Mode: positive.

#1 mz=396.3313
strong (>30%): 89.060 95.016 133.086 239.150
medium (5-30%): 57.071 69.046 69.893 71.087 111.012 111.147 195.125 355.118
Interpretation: Ion C20H46NO6+, likely [M+NH4]+ of C20H42O6; structure open. Confidence 0.97. Observed at 12.0 min.
Ranked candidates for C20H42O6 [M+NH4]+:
- 13% CCCCCCCCC(C)OCCOCCOCCOCCOCCO
- 7% 2-[2-[2-[2-(2-decoxyethoxy)ethoxy]ethoxy]ethoxy]ethanol, CCCCCCCCCCOCCOCCOCCOCCOCCO
- 6% CCCCCCCC(CC)OCCOCCOCCOCCOCCO
- 4% CCCCCCC(CCC)OCCOCCOCCOCCOCCO
- 70% something else
Fragment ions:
- 239.150: C10H23O6+
- 195.125: C8H19O5+
- 133.086: C6H13O3+
- 89.060: C4H9O2+
- 71.087: C5H11+
- 57.071: C4H9+

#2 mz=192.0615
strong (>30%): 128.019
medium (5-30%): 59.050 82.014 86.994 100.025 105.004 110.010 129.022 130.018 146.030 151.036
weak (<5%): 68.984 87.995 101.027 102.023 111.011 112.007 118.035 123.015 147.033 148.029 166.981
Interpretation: No confident match or formula. Observed at 4.2 min.

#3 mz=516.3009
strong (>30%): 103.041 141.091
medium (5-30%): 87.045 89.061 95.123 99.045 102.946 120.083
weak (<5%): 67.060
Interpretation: Ion C22H46NO12+, likely [M+NH4]+ of C22H42O12; structure open. Confidence 0.92. Observed at 6.4 min.
Fragment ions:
- 141.091: C8H13O2+
- 103.041: C4H7O3+
- 99.045: C5H7O2+
- 89.061: C4H9O2+
- 87.045: C4H7O2+

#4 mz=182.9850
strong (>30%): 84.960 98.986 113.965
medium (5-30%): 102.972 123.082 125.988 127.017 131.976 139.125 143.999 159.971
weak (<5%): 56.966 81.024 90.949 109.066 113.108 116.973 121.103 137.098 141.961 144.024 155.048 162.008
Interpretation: Unknown. Observed at 9.4 min.

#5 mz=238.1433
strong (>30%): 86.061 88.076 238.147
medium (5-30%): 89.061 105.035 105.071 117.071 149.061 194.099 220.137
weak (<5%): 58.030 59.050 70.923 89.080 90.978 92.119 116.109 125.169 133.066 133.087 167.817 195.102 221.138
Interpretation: Composition C13H20NO3+; not identified further. Confidence 0.99. Observed at 3.2 min.
Fragment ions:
- 238.147: C13H20NO3+ precursor
- 149.061: C9H9O2+ loss of C4H11NO
- 133.066: C9H9O+
- 117.071: C9H9+
- 105.071: C8H9+
- 105.035: C7H5O+
- 88.076: C4H10NO+
- 86.061: C4H8NO+

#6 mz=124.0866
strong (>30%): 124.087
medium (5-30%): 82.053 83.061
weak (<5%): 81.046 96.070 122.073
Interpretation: Composition C6H10N3+; not identified further. Confidence 0.99. Observed at 12.0 min.
Fragment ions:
- 124.087: C6H10N3+ precursor
- 83.061: C4H7N2+ loss of C2H3N
- 81.046: C4H5N2+ loss of C2H5N

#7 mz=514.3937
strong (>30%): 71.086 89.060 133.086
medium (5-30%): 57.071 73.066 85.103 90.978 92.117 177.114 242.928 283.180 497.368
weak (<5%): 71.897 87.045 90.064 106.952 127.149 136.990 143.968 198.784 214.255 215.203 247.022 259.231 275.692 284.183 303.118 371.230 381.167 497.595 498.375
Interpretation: Ion C25H56NO9+, likely [M+NH4]+ of C25H52O9; structure open. Confidence 0.92. Observed at 11.8 min.
Ranked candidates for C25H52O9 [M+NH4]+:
- 46% CCCCCCCCCOCCOCCOCCOCCOCCOCCOCCOCCO
- 3% CC(C)CCCCCCOCCOCCOCCOCCOCCOCCOCCOCCO (in silico)
- 51% something else
Fragment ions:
- 497.368: C25H53O9+ loss of NH3
- 371.230: C16H35O9+
- 215.203: C13H27O2+
- 177.114: C8H17O4+
- 133.086: C6H13O3+
- 89.060: C4H9O2+
- 85.103: C6H13+
- 73.066: C4H9O+
- 71.086: C5H11+
- 57.071: C4H9+

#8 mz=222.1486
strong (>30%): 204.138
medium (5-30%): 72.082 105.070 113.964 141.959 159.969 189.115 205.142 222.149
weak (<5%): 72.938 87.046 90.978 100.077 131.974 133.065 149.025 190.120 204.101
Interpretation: Composition C13H20NO2+; not identified further. Confidence 0.99. Observed at 3.1 min.
Fragment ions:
- 222.149: C13H20NO2+ precursor
- 204.138: C13H18NO+ loss of H2O
- 105.070: C8H9+
- 72.082: C4H10N+

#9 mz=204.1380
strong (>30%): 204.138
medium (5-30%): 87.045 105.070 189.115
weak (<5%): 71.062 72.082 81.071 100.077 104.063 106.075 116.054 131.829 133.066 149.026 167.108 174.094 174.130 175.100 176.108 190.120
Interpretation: Composition C13H18NO+; not identified further. Confidence 0.96. Observed at 3.1 min.
Fragment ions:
- 204.138: C13H18NO+ precursor
- 176.108: C11H14NO+ loss of C2H4
- 174.130: C12H16N+ loss of CH2O
- 174.094: C11H12NO+ loss of C2H6
- 133.066: C9H9O+ loss of C4H9N
- 105.070: C8H9+ loss of C5H9NO
- 100.077: C5H10NO+
- 72.082: C4H10N+

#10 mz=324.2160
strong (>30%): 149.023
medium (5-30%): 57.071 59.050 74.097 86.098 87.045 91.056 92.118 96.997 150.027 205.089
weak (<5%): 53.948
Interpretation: Ion C18H30NO4+, likely [M+NH4]+ of C18H26O4; structure open. Confidence 0.92. Observed at 0.5 min.
Fragment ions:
- 149.023: C8H5O3+
- 91.056: C7H7+
- 87.045: C4H7O2+
- 59.050: C3H7O+
- 57.071: C4H9+

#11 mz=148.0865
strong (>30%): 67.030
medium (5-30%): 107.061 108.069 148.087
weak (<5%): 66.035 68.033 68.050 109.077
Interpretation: Composition C8H10N3+; not identified further. Confidence 1.00. Observed at 12.1 min.
Fragment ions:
- 148.087: C8H10N3+ precursor
- 107.061: C6H7N2+ loss of C2H3N
- 67.030: C3H3N2+ loss of C5H7N

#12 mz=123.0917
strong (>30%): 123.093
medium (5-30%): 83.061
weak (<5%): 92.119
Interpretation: Composition C7H11N2+; not identified further. Confidence 0.99. Observed at 11.9 min.
Fragment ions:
- 123.093: C7H11N2+ precursor
- 83.061: C4H7N2+ loss of C3H4

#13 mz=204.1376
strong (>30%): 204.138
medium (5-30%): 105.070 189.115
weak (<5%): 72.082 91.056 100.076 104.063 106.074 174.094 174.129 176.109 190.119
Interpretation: Composition C13H18NO+; not identified further. Confidence 0.96. Observed at 2.5 min.
Fragment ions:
- 204.138: C13H18NO+ precursor
- 176.109: C11H14NO+ loss of C2H4
- 174.129: C12H16N+ loss of CH2O
- 174.094: C11H12NO+ loss of C2H6
- 105.070: C8H9+ loss of C5H9NO
- 100.076: C5H10NO+
- 72.082: C4H10N+

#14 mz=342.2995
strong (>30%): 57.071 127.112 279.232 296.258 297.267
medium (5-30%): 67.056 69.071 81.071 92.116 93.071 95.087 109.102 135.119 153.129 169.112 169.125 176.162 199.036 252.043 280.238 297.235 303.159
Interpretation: Composition C20H40NO3+; not identified further. Confidence 0.99. Observed at 11.8 min.
Fragment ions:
- 296.258: C18H34NO2+ loss of C2H6O
- 279.232: C18H31O2+ loss of C2H9NO
- 169.125: C10H17O2+
- 153.129: C10H17O+
- 135.119: C10H15+
- 127.112: C8H15O+
- 109.102: C8H13+
- 95.087: C7H11+
- 93.071: C7H9+
- 81.071: C6H9+
- 69.071: C5H9+
- 67.056: C5H7+
- 57.071: C4H9+

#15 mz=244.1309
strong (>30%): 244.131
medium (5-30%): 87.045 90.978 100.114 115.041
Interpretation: Ion C13H19NNaO2+, likely [M+Na]+ of C13H19NO2; structure open. Another ion of the same compound would help confirm this. Confidence 0.92. Observed at 2.6 min.
Fragment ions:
- 244.131: C13H19NNaO2+ precursor
- 100.114: C6H14N+
- 87.045: C4H7O2+

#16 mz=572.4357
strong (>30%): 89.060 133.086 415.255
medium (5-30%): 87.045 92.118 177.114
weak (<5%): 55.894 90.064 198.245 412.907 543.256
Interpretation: Ion C28H62NO10+, likely [M+NH4]+ of C28H58O10; structure open. Confidence 0.96. Observed at 12.0 min.
Ranked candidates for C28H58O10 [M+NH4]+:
- 13% CCCCCCCCCCOCCOCCOCCOCCOCCOCCOCCOCCOCCO
- 5% CCCCCCC(CCC)OCCOCCOCCOCCOCCOCCOCCOCCOCCO
- 4% CCCCCCCCC(C)OCCOCCOCCOCCOCCOCCOCCOCCOCCO (in silico)
- 78% something else
Fragment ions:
- 415.255: C18H39O10+
- 177.114: C8H17O4+
- 133.086: C6H13O3+
- 89.060: C4H9O2+
- 87.045: C4H7O2+

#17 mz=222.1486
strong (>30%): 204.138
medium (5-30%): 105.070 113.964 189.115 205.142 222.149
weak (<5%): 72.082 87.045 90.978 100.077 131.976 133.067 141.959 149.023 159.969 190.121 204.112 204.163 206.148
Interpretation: Composition C13H20NO2+; not identified further. Confidence 0.99. Observed at 2.4 min.
Fragment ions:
- 222.149: C13H20NO2+ precursor
- 204.138: C13H18NO+ loss of H2O
- 105.070: C8H9+

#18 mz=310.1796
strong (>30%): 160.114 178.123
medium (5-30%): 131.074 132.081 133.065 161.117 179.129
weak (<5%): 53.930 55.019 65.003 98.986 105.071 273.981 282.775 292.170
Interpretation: Composition C20H24NO2+; not identified further. Confidence 0.97. Observed at 5.6 min.
Fragment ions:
- 178.123: C11H16NO+
- 133.065: C9H9O+
- 132.081: C9H10N+

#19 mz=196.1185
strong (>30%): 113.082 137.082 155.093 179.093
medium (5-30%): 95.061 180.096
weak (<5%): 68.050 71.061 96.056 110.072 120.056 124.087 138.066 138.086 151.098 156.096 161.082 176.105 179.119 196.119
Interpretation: Composition C8H14N5O+; not identified further. Confidence 0.98. Observed at 12.2 min.
Fragment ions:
- 196.119: C8H14N5O+ precursor
- 179.093: C8H11N4O+ loss of NH3
- 155.093: C6H11N4O+ loss of C2H3N
- 137.082: C6H9N4+ loss of C2H5NO
- 113.082: C4H9N4+ loss of C4H5NO
- 96.056: C4H6N3+
- 95.061: C5H7N2+

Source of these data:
Organism listed for the study: Law enforcement seizures, Powder
Preparation in this study: Powders dissolved in methanol (1 mg/mL), diluted 1000-fold (about 1 mg/L). LC-HRMS in positive mode on Q Exactive (data-dependent acquisition) and Xevo G2-S QTOF (data-independent acquisition).
Material: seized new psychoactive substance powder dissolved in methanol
Extract: methanol
Data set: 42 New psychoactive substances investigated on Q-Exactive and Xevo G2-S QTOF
